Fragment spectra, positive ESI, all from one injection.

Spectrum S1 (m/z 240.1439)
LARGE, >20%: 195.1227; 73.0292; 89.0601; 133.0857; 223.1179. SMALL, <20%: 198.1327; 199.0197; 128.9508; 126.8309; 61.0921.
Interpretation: Ion formula C9H22NO6+; adduct and structure open. Likely class: Carboxylic acids and derivatives. (p = 1.00). RT 27.2 min.
Peak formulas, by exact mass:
  73.0292 C3H5O2+
  89.0601 C4H9O2+
  133.0857 C6H13O3+
  195.1227 C8H19O5+ loss of CH3NO
  223.1179 C9H19O6+ loss of NH3

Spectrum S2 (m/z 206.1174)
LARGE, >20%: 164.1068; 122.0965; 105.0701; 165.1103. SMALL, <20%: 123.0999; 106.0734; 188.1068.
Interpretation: Ion C12H16NO2+, likely [M+H]+ of C12H15NO2; structure open. (p = 0.99). RT 26.8 min.
Peak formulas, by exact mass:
  105.0701 C8H9+
  122.0965 C8H12N+ loss of C4H4O2
  164.1068 C10H14NO+ loss of C2H2O
  188.1068 C12H14NO+ loss of H2O

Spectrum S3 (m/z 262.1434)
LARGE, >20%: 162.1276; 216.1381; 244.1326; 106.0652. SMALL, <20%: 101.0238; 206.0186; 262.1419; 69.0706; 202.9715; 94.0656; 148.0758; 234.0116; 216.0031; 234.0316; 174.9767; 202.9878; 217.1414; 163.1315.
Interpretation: Ion C15H20NO3+, likely [M+H]+ of C15H19NO3; structure open. (p = 0.96). RT 26.7 min.
Candidates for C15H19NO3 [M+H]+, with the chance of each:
  0.30 4-(4-cyclopentylanilino)-4-oxobutanoic acid, O=C(O)CCC(=O)Nc1ccc(C2CCCC2)cc1
  0.70 not listed
Peak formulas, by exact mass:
  69.0706 C5H9+
  94.0656 C6H8N+
  101.0238 C4H5O3+
  106.0652 C7H8N+
  148.0758 C9H10NO+
  162.1276 C11H16N+
  216.1381 C14H18NO+ loss of CH2O2
  244.1326 C15H18NO2+ loss of H2O
  262.1419 C15H20NO3+ precursor

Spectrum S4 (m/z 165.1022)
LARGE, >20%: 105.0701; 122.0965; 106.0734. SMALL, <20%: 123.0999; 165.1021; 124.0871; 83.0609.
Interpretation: Ion formula C9H13N2O+; adduct and structure open. (p = 1.00). RT 26.7 min.
Candidates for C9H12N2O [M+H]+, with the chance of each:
  0.15 Phenethylurea, NC(=O)NCCc1ccccc1
  0.85 not listed
Peak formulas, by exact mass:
  83.0609 C4H7N2+ loss of C5H6O
  105.0701 C8H9+ loss of CH4N2O
  122.0965 C8H12N+ loss of HNCO
  165.1021 C9H13N2O+ precursor

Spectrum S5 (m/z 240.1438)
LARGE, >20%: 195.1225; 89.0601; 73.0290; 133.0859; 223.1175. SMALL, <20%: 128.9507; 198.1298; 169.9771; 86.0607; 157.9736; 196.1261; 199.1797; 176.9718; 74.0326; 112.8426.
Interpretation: Ion formula C9H22NO6+; adduct and structure open. Likely class: Carboxylic acids and derivatives. (p = 1.00). RT 26.8 min.
Peak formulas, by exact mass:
  73.0290 C3H5O2+
  89.0601 C4H9O2+
  133.0859 C6H13O3+
  195.1225 C8H19O5+ loss of CH3NO
  223.1175 C9H19O6+ loss of NH3

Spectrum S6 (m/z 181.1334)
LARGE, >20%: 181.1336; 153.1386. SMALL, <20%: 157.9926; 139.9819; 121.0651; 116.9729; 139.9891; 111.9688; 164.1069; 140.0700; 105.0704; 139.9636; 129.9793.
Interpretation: Ion formula C10H17N2O+; adduct and structure open. (p = 0.99). RT 27.2 min.
Peak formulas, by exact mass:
  121.0651 C8H9O+ loss of C2H8N2
  153.1386 C9H17N2+ loss of CO
  164.1069 C10H14NO+ loss of NH3
  181.1336 C10H17N2O+ precursor

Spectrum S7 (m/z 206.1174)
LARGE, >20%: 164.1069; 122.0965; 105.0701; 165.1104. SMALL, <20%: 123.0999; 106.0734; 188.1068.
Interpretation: Ion C12H16NO2+, likely [M+H]+ of C12H15NO2; structure open. (p = 0.99). RT 27.0 min.
Peak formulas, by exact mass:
  105.0701 C8H9+
  122.0965 C8H12N+ loss of C4H4O2
  164.1069 C10H14NO+ loss of C2H2O
  188.1068 C12H14NO+ loss of H2O

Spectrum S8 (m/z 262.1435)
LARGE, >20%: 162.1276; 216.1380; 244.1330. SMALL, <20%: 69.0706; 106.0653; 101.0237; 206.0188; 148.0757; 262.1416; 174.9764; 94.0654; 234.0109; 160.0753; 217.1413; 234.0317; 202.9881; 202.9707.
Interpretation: Ion C15H20NO3+, likely [M+H]+ of C15H19NO3; structure open. (p = 0.97). RT 27.1 min.
Candidates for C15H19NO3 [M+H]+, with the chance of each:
  0.30 4-(4-cyclopentylanilino)-4-oxobutanoic acid, O=C(O)CCC(=O)Nc1ccc(C2CCCC2)cc1
  0.70 not listed
Peak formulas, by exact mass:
  69.0706 C5H9+
  94.0654 C6H8N+
  101.0237 C4H5O3+
  106.0653 C7H8N+
  148.0757 C9H10NO+
  162.1276 C11H16N+
  216.1380 C14H18NO+ loss of CH2O2
  244.1330 C15H18NO2+ loss of H2O
  262.1416 C15H20NO3+ precursor

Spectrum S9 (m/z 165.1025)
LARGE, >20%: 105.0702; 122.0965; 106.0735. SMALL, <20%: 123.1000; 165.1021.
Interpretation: Ion formula C9H13N2O+; adduct and structure open. (p = 1.00). RT 27.1 min.
Candidates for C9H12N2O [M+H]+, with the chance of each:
  0.15 Phenethylurea, NC(=O)NCCc1ccccc1
  0.85 not listed
Peak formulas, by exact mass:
  105.0702 C8H9+ loss of CH4N2O
  122.0965 C8H12N+ loss of HNCO
  165.1021 C9H13N2O+ precursor

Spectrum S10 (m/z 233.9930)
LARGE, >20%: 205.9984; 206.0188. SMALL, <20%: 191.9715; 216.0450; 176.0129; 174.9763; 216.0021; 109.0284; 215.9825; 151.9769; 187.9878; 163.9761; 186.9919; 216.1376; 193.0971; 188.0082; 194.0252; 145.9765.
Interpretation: No confident match or formula. RT 26.8 min.

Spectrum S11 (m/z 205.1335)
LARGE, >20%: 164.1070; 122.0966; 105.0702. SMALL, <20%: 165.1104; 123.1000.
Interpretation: Ion formula C12H17N2O+; adduct and structure open. (p = 1.00). RT 27.1 min.
Peak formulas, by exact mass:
  105.0702 C8H9+
  122.0966 C8H12N+ loss of C4H5NO
  164.1070 C10H14NO+ loss of C2H3N

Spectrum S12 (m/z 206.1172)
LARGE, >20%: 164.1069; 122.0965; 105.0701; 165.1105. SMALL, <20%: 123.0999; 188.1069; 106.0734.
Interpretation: Ion C12H16NO2+, likely [M+H]+ of C12H15NO2; structure open. (p = 0.99). RT 26.6 min.
Peak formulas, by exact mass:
  105.0701 C8H9+
  122.0965 C8H12N+ loss of C4H4O2
  164.1069 C10H14NO+ loss of C2H2O
  188.1069 C12H14NO+ loss of H2O

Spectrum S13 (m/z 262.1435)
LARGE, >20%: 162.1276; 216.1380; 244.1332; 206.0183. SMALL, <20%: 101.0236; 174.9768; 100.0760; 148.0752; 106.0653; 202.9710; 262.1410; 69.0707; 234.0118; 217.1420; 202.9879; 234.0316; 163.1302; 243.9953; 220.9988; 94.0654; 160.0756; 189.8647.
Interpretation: Ion C15H20NO3+, likely [M+H]+ of C15H19NO3; structure open. (p = 0.95). RT 26.9 min.
Candidates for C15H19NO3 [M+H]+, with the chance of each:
  0.30 4-(4-cyclopentylanilino)-4-oxobutanoic acid, O=C(O)CCC(=O)Nc1ccc(C2CCCC2)cc1
  0.70 not listed
Peak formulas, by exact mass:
  69.0707 C5H9+
  100.0760 C5H10NO+
  101.0236 C4H5O3+
  106.0653 C7H8N+
  148.0752 C9H10NO+
  162.1276 C11H16N+
  216.1380 C14H18NO+ loss of CH2O2
  244.1332 C15H18NO2+ loss of H2O
  262.1410 C15H20NO3+ precursor

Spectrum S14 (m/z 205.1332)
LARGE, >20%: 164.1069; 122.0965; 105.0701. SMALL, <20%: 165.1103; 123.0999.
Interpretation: Ion formula C12H17N2O+; adduct and structure open. (p = 1.00). RT 26.7 min.
Peak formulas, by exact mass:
  105.0701 C8H9+
  122.0965 C8H12N+ loss of C4H5NO
  164.1069 C10H14NO+ loss of C2H3N

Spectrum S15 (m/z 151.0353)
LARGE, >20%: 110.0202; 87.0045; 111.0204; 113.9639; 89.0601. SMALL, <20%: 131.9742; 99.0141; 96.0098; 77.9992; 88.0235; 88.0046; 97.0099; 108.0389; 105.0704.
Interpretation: Unassigned. RT 27.3 min.

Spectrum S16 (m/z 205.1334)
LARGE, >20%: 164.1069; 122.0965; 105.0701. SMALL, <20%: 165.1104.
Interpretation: Ion formula C12H17N2O+; adduct and structure open. (p = 1.00). RT 26.9 min.
Peak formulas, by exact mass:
  105.0701 C8H9+
  122.0965 C8H12N+ loss of C4H5NO
  164.1069 C10H14NO+ loss of C2H3N

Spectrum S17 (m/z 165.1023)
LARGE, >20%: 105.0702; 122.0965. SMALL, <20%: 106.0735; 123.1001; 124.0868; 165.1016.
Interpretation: Ion formula C9H13N2O+; adduct and structure open. (p = 1.00). RT 26.9 min.
Candidates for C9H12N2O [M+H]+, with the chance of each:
  0.15 Phenethylurea, NC(=O)NCCc1ccccc1
  0.85 not listed
Peak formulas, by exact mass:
  105.0702 C8H9+ loss of CH4N2O
  122.0965 C8H12N+ loss of HNCO
  165.1016 C9H13N2O+ precursor

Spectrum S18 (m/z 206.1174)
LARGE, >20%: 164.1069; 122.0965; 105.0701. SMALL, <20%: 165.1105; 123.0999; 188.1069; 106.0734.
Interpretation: Ion C12H16NO2+, likely [M+H]+ of C12H15NO2; structure open. (p = 0.99). RT 27.2 min.
Peak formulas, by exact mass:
  105.0701 C8H9+
  122.0965 C8H12N+ loss of C4H4O2
  164.1069 C10H14NO+ loss of C2H2O
  188.1069 C12H14NO+ loss of H2O

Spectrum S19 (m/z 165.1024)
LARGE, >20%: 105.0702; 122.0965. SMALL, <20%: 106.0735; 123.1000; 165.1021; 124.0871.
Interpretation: Ion formula C9H13N2O+; adduct and structure open. (p = 1.00). RT 27.3 min.
Candidates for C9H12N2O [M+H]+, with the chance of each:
  0.15 Phenethylurea, NC(=O)NCCc1ccccc1
  0.85 not listed
Peak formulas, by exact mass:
  105.0702 C8H9+ loss of CH4N2O
  122.0965 C8H12N+ loss of HNCO
  165.1021 C9H13N2O+ precursor

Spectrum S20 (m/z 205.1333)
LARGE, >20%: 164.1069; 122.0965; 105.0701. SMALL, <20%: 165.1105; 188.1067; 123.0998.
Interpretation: Ion formula C12H17N2O+; adduct and structure open. (p = 1.00). RT 26.5 min.
Peak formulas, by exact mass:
  105.0701 C8H9+
  122.0965 C8H12N+ loss of C4H5NO
  164.1069 C10H14NO+ loss of C2H3N

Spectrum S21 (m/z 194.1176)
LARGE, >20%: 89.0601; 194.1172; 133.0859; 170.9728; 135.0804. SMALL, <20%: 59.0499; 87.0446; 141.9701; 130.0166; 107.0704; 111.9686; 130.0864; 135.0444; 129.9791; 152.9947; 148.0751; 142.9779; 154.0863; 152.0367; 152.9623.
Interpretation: Ion formula C11H16NO2+; adduct and structure open. (p = 0.93). RT 26.7 min.
Peak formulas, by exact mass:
  59.0499 C3H7O+
  87.0446 C4H7O2+
  130.0864 C6H12NO2+ loss of C5H4
  135.0444 C8H7O2+ loss of C3H9N
  135.0804 C9H11O+ loss of C2H5NO
  148.0751 C9H10NO+ loss of C2H6O
  194.1172 C11H16NO2+ precursor

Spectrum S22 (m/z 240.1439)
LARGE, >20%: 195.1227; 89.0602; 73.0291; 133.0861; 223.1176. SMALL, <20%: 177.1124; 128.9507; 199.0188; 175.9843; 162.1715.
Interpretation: Ion formula C9H22NO6+; adduct and structure open. Likely class: Carboxylic acids and derivatives. (p = 1.00). RT 27.0 min.
Peak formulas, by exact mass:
  73.0291 C3H5O2+
  89.0602 C4H9O2+
  133.0861 C6H13O3+
  177.1124 C8H17O4+ loss of CH5NO2
  195.1227 C8H19O5+ loss of CH3NO
  223.1176 C9H19O6+ loss of NH3

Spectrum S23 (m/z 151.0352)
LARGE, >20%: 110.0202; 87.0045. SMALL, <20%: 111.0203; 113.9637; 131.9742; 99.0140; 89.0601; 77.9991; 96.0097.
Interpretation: No annotation. RT 26.7 min.

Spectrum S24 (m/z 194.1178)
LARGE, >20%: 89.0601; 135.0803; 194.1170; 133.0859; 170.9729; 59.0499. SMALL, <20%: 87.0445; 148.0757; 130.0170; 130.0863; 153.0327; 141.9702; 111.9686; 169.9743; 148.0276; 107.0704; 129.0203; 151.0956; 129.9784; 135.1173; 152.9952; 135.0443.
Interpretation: Ion formula C11H16NO2+; adduct and structure open. (p = 0.96). RT 27.1 min.
Peak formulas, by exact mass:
  59.0499 C3H7O+
  87.0445 C4H7O2+
  130.0863 C6H12NO2+ loss of C5H4
  135.0803 C9H11O+ loss of C2H5NO
  148.0757 C9H10NO+ loss of C2H6O
  194.1170 C11H16NO2+ precursor

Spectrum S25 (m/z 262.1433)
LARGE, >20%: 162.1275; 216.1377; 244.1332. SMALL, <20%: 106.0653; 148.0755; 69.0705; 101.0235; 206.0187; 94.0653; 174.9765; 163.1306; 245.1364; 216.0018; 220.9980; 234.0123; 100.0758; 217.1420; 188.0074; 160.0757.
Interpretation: Ion C15H20NO3+, likely [M+H]+ of C15H19NO3; structure open. (p = 0.97). RT 26.6 min.
Candidates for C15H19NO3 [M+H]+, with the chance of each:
  0.30 4-(4-cyclopentylanilino)-4-oxobutanoic acid, O=C(O)CCC(=O)Nc1ccc(C2CCCC2)cc1
  0.70 not listed
Peak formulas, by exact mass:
  69.0705 C5H9+
  94.0653 C6H8N+
  101.0235 C4H5O3+
  106.0653 C7H8N+
  148.0755 C9H10NO+
  162.1275 C11H16N+
  216.1377 C14H18NO+ loss of CH2O2
  244.1332 C15H18NO2+ loss of H2O

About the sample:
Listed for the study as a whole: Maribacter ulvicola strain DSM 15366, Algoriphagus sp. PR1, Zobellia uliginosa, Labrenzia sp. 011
Extract: SPE with methanol steps (20, 50, 100%)
Medium: marine broth
Project: SPE extracts of four marine bacteria cultured in marine broth
